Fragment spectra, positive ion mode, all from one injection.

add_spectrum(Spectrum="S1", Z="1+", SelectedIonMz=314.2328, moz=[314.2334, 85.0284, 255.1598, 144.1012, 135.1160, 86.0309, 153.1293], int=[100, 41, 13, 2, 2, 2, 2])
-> [M+H]+ of CAR 10:1, C17H31NO4 (rule-based lipid annotation). RT 307 s.
Peaks: 314.2334 = precursor; 255.1598 = C14H23O4+; 144.1012 = C7H14NO2+; 85.0284 = C4H5O2+

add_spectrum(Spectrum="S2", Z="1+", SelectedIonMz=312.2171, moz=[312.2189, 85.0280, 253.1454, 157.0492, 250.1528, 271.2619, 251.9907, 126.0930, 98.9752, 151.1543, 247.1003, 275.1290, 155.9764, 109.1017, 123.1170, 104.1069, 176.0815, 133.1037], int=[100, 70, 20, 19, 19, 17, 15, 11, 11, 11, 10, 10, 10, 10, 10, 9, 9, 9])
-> [M+H]+ of CAR 10:2, C17H29NO4 (rule-based lipid annotation). RT 276 s.
Peaks: 312.2189 = precursor; 157.0492 = C7H9O4+; 123.1170 = C9H15+; 109.1017 = C8H13+; 104.1069 = C5H14NO+; 85.0280 = C4H5O2+

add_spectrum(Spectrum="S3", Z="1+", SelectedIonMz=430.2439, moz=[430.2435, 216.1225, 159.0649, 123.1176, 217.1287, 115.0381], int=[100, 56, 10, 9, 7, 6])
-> C21H36NO8+; most likely C21H35NO8 as [M+H]+. No structure assigned. Class: Carboxylic acids and derivatives. Confidence 0.96. RT 205 s.
Ranked candidates for C21H35NO8 [M+H]+: COC(=O)CCC(=O)OCCN1C(C)(C)CC(OC(=O)CCC(=O)OC)CC1(C)C, p=54%; other, p=46%
Peaks: 430.2435 = precursor; 216.1225 = C10H18NO4+; 159.0649 = C7H11O4+; 123.1176 = C9H15+

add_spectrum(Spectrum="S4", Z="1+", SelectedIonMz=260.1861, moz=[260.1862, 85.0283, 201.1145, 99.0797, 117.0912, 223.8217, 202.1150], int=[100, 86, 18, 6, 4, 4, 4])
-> Composition C13H26NO4+; not identified further. Confidence 1.00. RT 187 s.
Peaks: 260.1862 = precursor; 117.0912 = C6H13O2+; 99.0797 = C6H11O+; 85.0283 = C4H5O2+

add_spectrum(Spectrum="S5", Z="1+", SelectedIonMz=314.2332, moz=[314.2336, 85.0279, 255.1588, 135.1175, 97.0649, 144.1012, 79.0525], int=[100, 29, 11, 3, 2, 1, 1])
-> CAR 10:1, C17H31NO4, [M+H]+; acylcarnitine by its class-specific fragments. The chain is known only by its carbons and double bonds. RT 308 s.
Peaks: 314.2336 = precursor; 255.1588 = C14H23O4+; 144.1012 = C7H14NO2+; 135.1175 = C10H15+; 97.0649 = C6H9O+; 85.0279 = C4H5O2+

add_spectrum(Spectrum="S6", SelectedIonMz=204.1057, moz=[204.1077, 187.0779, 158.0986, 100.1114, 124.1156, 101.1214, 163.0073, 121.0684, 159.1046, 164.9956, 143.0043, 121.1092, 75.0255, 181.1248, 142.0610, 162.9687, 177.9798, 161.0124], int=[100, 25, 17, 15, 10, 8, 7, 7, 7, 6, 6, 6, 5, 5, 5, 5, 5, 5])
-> Unassigned. RT 193 s.

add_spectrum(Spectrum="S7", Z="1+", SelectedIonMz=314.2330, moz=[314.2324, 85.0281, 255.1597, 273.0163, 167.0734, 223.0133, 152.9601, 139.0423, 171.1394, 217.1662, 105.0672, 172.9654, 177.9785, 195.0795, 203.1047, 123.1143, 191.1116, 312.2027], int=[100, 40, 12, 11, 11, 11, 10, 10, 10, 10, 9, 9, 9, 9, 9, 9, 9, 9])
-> Lipid: CAR 10:1 (C17H31NO4, [M+H]+). RT 297 s.
Peaks: 314.2324 = precursor; 255.1597 = C14H23O4+; 85.0281 = C4H5O2+

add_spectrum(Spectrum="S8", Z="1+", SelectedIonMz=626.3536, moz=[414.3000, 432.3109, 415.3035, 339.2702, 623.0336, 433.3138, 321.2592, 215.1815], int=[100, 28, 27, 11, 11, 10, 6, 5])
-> C32H52NO11+; most likely C32H51NO11 as [M+H]+. No structure assigned. Class: Steroids and steroid derivatives. Confidence 0.93. RT 291 s.
Ranked candidates for C32H51NO11 [M+H]+: Glycochenodeoxycholic acid 3-glucuronide, CC(CCC(=O)NCC(=O)O)C1CCC2C3C(O)CC4CC(OC5OC(C(=O)O)C(O)C(O)C5O)CCC4(C)C3CCC12C, p=14%; CC(CCC(=O)NCC(=O)O)C1CCC2C3CCC4CC(OC5OC(C(=O)O)C(O)C(O)C5O)CCC4(C)C3CC(O)C12C (in silico), p=8%; other, p=78%
Peaks: 432.3109 = C26H42NO4+; 414.3000 = C26H40NO3+; 339.2702 = C24H35O+; 321.2592 = C24H33+

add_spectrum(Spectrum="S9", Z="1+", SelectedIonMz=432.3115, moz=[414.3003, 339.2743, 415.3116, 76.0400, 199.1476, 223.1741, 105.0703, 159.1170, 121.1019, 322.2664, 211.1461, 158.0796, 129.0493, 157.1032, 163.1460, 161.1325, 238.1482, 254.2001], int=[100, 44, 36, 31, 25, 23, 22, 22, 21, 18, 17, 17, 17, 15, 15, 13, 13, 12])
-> Composition C26H42NO4+; not identified further. Confidence 1.00. RT 288 s.
Peaks: 414.3003 = C26H40NO3+; 322.2664 = C24H34+•; 199.1476 = C15H19+; 161.1325 = C12H17+; 159.1170 = C12H15+; 121.1019 = C9H13+; 105.0703 = C8H9+; 76.0400 = C2H6NO2+

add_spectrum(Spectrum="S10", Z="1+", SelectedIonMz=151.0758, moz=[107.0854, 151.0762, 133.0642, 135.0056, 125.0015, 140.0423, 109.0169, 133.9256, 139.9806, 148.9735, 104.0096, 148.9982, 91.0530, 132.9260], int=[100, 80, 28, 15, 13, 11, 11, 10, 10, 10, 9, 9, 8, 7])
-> C9H11O2+; most likely C9H10O2 as [M+H]+. No structure assigned. Confidence 0.95. RT 289 s.
Ranked candidates for C9H10O2 [M+H]+: Hydrocinnamic acid, O=C(O)CCc1ccccc1, p=29%; spiro[bicyclo[2.2.1]hept-2-ene-5,3'-oxetane]-2'-one, O=C1OCC12CC1C=CC2C1, p=4%; other, p=67%
Peaks: 151.0762 = precursor; 133.0642 = C9H9O+; 107.0854 = C8H11+

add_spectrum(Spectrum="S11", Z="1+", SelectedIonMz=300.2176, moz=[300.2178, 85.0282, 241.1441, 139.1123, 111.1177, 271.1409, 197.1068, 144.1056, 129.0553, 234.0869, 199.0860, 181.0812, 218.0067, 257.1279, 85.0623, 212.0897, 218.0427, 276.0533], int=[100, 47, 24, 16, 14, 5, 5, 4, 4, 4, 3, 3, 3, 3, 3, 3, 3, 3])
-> Composition C16H30NO4+; not identified further. Class: Fatty Acyls. Confidence 0.93. RT 254 s.
Peaks: 300.2178 = precursor; 241.1441 = C13H21O4+; 139.1123 = C9H15O+; 129.0553 = C6H9O3+; 111.1177 = C8H15+; 85.0282 = C4H5O2+

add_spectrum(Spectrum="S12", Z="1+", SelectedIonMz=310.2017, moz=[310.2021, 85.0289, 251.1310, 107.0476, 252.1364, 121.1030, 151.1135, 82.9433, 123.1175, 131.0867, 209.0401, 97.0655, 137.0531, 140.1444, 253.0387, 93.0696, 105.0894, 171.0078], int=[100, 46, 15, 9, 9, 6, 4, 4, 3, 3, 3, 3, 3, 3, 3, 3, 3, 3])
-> Composition C17H28NO4+; not identified further. Class: Fatty Acyls. Confidence 0.99. RT 266 s.
Peaks: 310.2021 = precursor; 252.1364 = C14H20O4+•; 140.1444 = C9H18N+; 123.1175 = C9H15+; 97.0655 = C6H9O+; 93.0696 = C7H9+; 85.0289 = C4H5O2+

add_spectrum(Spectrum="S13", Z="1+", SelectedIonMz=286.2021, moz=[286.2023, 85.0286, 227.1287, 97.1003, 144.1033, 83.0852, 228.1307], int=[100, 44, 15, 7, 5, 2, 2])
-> Level 3: CAR 8:1 | C15H27NO4 | [M+H]+. The chain is known only by its carbons and double bonds. RT 226 s.
Peaks: 286.2023 = precursor; 227.1287 = C12H19O4+; 85.0286 = C4H5O2+; 83.0852 = C6H11+

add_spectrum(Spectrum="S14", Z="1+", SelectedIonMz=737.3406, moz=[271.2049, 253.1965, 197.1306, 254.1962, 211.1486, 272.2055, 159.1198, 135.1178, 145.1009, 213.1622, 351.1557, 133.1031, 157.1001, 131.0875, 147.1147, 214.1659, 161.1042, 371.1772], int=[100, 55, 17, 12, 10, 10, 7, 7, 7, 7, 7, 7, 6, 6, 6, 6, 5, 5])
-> Composition C38H57O10S2+; not identified further. Class: Steroids and steroid derivatives. Confidence 0.96. RT 304 s.
Ranked candidates for C19H28O5S [2M+H]+: dehydroepiandrosterone sulfate, CC12CCC3C(CC=C4CC(OS(=O)(=O)O)CCC43C)C1CCC2=O, p=30%; CC1CC2C(CC=C3CC(OS(=O)(=O)O)CCC32C)C2CCC(=O)C12, p=10%; other, p=60%
Peaks: 271.2049 = C19H27O+; 253.1965 = C19H25+; 211.1486 = C16H19+; 159.1198 = C9H19S+; 145.1009 = C11H13+; 135.1178 = C10H15+

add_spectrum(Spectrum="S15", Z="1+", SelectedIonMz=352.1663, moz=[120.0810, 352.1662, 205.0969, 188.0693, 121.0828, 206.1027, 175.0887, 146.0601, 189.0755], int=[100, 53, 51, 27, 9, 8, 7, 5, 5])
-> Level 2: H-phe-trp-oh | C20H21N3O3 | [M+H]+ | NC(Cc1ccccc1)C(=O)NC(Cc1c[nH]c2ccccc12)C(=O)O. Belongs to Carboxylic acids and derivatives. RT 195 s.
Peaks: 352.1662 = precursor; 205.0969 = C11H13N2O2+ (piece *NC(Cc1c[nH]c2ccccc12)C(=O)O); 146.0601 = C9H8NO+; 120.0810 = C8H10N+ phenylalanine immonium

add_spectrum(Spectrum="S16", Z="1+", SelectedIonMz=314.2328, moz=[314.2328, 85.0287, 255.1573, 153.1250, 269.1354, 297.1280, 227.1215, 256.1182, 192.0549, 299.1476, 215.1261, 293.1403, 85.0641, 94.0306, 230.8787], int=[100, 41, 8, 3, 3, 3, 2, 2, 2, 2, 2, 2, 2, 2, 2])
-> Composition C17H32NO4+; not identified further. Class: Fatty Acyls. Confidence 0.99. RT 305 s.
Peaks: 314.2328 = precursor; 85.0641 = C5H9O+; 85.0287 = C4H5O2+

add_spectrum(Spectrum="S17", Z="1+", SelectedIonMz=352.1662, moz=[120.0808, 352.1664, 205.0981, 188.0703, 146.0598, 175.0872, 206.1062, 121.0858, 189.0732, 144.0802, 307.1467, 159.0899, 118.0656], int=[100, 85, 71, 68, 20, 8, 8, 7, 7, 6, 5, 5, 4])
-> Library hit: H-phe-trp-oh; C20H21N3O3; [M+H]+; NC(Cc1ccccc1)C(=O)NC(Cc1c[nH]c2ccccc12)C(=O)O. A positional isomer or stereoisomer could give the same spectrum. Compound class: Organic acids and derivatives / Carboxylic acids and derivatives. RT 201 s.
Peaks: 352.1664 = precursor; 205.0981 = C11H13N2O2+ (piece *NC(Cc1c[nH]c2ccccc12)C(=O)O); 188.0703 = C11H10NO2+ (piece *C(Cc1c[nH]c2ccccc12)C(=O)O); 175.0872 = C10H11N2O+; 146.0598 = C9H8NO+; 120.0808 = C8H10N+ phenylalanine immonium

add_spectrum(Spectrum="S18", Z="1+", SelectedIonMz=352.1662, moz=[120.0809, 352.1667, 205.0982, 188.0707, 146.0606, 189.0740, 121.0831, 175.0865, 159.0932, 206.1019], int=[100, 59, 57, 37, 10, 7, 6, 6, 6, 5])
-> Level 2: H-phe-trp-oh | C20H21N3O3 | [M+H]+ | NC(Cc1ccccc1)C(=O)NC(Cc1c[nH]c2ccccc12)C(=O)O Stereochemistry is not determined. (Organic acids and derivatives / Carboxylic acids and derivatives). RT 199 s.
Peaks: 352.1667 = precursor; 205.0982 = C11H13N2O2+ (piece *NC(Cc1c[nH]c2ccccc12)C(=O)O); 188.0707 = C11H10NO2+ (piece *C(Cc1c[nH]c2ccccc12)C(=O)O); 175.0865 = C10H11N2O+; 146.0606 = C9H8NO+; 120.0809 = C8H10N+ phenylalanine immonium

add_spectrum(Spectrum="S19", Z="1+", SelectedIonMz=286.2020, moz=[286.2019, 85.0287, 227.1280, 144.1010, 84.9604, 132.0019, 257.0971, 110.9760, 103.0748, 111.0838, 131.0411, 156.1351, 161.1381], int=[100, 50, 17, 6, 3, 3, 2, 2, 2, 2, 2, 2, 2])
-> [M+H]+ of CAR 8:1, C15H27NO4 (rule-based lipid annotation). Double-bond position and branching are not determined. RT 225 s.
Peaks: 286.2019 = precursor; 227.1280 = C12H19O4+; 103.0748 = C5H11O2+; 85.0287 = C4H5O2+

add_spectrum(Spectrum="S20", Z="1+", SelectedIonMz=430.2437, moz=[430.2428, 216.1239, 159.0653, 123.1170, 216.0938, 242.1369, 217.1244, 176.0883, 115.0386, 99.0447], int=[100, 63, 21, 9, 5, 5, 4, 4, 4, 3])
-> C21H36NO8+; most likely C21H35NO8 as [M+H]+. No structure assigned. Confidence 0.93. RT 207 s.
Ranked candidates for C21H35NO8 [M+H]+: COC(=O)CCC(=O)OCCN1C(C)(C)CC(OC(=O)CCC(=O)OC)CC1(C)C, p=52%; other, p=48%
Peaks: 430.2428 = precursor; 216.1239 = C10H18NO4+; 159.0653 = C7H11O4+; 123.1170 = C9H15+; 115.0386 = C5H7O3+; 99.0447 = C5H7O2+

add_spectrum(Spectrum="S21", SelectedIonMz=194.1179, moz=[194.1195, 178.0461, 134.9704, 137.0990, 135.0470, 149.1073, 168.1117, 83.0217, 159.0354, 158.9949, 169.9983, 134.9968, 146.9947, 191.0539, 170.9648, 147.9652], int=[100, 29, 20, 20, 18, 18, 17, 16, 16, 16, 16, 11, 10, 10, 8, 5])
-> Unknown. RT 225 s.

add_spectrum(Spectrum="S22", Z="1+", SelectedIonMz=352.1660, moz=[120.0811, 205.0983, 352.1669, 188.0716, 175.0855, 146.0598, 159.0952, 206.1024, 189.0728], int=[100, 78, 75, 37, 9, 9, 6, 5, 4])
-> [M+H]+ of H-phe-trp-oh (C20H21N3O3); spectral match. NC(Cc1ccccc1)C(=O)NC(Cc1c[nH]c2ccccc12)C(=O)O Isomers are not excluded. Belongs to Organic acids and derivatives / Carboxylic acids and derivatives. RT 197 s.
Peaks: 352.1669 = precursor; 205.0983 = C11H13N2O2+ (piece *NC(Cc1c[nH]c2ccccc12)C(=O)O); 188.0716 = C11H10NO2+ (piece *C(Cc1c[nH]c2ccccc12)C(=O)O); 146.0598 = C9H8NO+; 120.0811 = C8H10N+ phenylalanine immonium

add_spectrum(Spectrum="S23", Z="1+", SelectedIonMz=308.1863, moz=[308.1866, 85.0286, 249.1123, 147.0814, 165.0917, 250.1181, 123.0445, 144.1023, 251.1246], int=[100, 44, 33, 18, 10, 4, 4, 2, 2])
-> Composition C17H26NO4+; not identified further. Confidence 1.00. RT 250 s.
Peaks: 308.1866 = precursor; 249.1123 = C14H17O4+; 165.0917 = C10H13O2+; 147.0814 = C10H11O+; 144.1023 = C7H14NO2+; 123.0445 = C7H7O2+; 85.0286 = C4H5O2+

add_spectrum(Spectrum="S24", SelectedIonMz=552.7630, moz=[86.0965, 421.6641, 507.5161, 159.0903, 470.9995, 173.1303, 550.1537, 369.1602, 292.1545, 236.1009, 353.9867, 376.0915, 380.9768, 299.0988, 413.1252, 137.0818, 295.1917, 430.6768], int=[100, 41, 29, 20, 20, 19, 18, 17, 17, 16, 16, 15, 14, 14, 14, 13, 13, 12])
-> No annotation. RT 225 s.

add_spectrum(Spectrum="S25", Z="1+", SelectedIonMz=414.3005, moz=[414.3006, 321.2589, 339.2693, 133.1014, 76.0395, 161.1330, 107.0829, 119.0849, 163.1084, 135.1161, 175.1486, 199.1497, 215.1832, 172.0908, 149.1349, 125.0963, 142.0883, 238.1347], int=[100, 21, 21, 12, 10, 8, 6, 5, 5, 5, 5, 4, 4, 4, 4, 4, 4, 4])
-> Composition C26H40NO3+; not identified further. Class: Steroids and steroid derivatives. Confidence 1.00. RT 286 s.
Ranked candidates for C26H41NO4 [M+H-H2O]+: CC(CCC(=O)NCC(=O)O)C1CCC2C3CC=C4CC(O)CCC4(C)C3CCC12C, p=30%; other, p=70%
Peaks: 414.3006 = precursor; 339.2693 = C24H35O+; 321.2589 = C24H33+; 238.1347 = C17H18O+•; 175.1486 = C13H19+; 161.1330 = C12H17+; 135.1161 = C10H15+; 133.1014 = C10H13+; 125.0963 = C8H13O+; 119.0849 = C9H11+; 76.0395 = C2H6NO2+

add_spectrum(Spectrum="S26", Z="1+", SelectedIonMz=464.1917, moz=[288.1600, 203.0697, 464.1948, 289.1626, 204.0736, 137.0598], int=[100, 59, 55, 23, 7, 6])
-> C23H30NO9+; most likely C23H29NO9 as [M+H]+. No structure assigned. Class: Organooxygen compounds. Confidence 0.94. RT 258 s.
Ranked candidates for C23H29NO9 [M+H]+: COc1cc(C=CC=CC(=O)N2CCCCC2)ccc1OC1OC(C(=O)O)C(O)C(O)C1O (in silico), p=20%; other, p=80%
Peaks: 464.1948 = precursor; 288.1600 = C17H22NO3+; 203.0697 = C12H11O3+; 137.0598 = C8H9O2+

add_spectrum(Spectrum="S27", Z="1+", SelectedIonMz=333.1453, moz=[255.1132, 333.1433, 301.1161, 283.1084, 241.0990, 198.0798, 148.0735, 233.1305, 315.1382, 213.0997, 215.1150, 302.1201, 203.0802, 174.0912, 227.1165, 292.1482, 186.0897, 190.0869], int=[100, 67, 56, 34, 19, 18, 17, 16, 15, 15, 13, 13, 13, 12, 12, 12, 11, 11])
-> C17H21N2O5+; most likely C17H20N2O5 as [M+H]+. No structure assigned. Confidence 0.91. RT 246 s.
Peaks: 333.1433 = precursor; 283.1084 = C16H15N2O3+; 255.1132 = C15H15N2O2+; 227.1165 = C11H17NO4+•; 213.0997 = C10H15NO4+•; 198.0798 = C12H10N2O+•; 190.0869 = C11H12NO2+; 174.0912 = C11H12NO+

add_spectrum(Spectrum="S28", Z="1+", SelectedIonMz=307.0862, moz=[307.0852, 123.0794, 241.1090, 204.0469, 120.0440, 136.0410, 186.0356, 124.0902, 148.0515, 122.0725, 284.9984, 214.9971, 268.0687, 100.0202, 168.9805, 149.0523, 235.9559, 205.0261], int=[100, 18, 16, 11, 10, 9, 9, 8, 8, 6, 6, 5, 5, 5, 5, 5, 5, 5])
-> C13H15N4O3S+; most likely C13H14N4O3S as [M+H]+. No structure assigned. Class: Benzene and substituted derivatives. Confidence 0.95. RT 164 s.
Ranked candidates for C13H14N4O3S [M+H]+: formylsulfamethin, Cc1cc(NS(=O)(=O)c2ccc(NC=O)cc2)nc(C)n1, p=17%; Cc1cc(C)nc(NS(=O)(=O)c2ccc(NC=O)cc2)n1, p=14%; C=Nc1ccc(S(=O)(=O)Nc2nc(C)cc(C)n2)cc1O (in silico), p=5%; 4-[(4,6-dimethylpyrimidin-2-yl)sulfamoyl]benzamide, Cc1cc(C)nc(NS(=O)(=O)c2ccc(C(N)=O)cc2)n1, p=4%; other, p=60%
Peaks: 307.0852 = precursor; 241.1090 = C13H13N4O+; 204.0469 = C9H8N4S+•; 186.0356 = C8H10O3S+•; 148.0515 = C7H6N3O+; 123.0794 = C6H9N3+•; 122.0725 = C8H10O+•; 120.0440 = C7H6NO+

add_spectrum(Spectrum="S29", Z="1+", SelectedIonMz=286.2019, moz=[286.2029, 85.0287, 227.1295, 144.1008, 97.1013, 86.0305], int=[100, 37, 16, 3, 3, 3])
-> Composition C15H28NO4+; not identified further. Class: Fatty Acyls. Confidence 1.00. RT 227 s.
Peaks: 286.2029 = precursor; 97.1013 = C7H13+; 85.0287 = C4H5O2+

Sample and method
Source: Homo sapiens
Acquired on: maXis 4G
Study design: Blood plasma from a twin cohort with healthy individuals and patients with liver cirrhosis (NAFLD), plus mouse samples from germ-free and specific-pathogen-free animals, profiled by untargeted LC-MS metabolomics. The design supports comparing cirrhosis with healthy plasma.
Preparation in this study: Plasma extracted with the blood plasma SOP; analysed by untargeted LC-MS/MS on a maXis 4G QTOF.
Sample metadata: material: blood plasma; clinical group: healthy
Study: Nobel twin study blood plasma
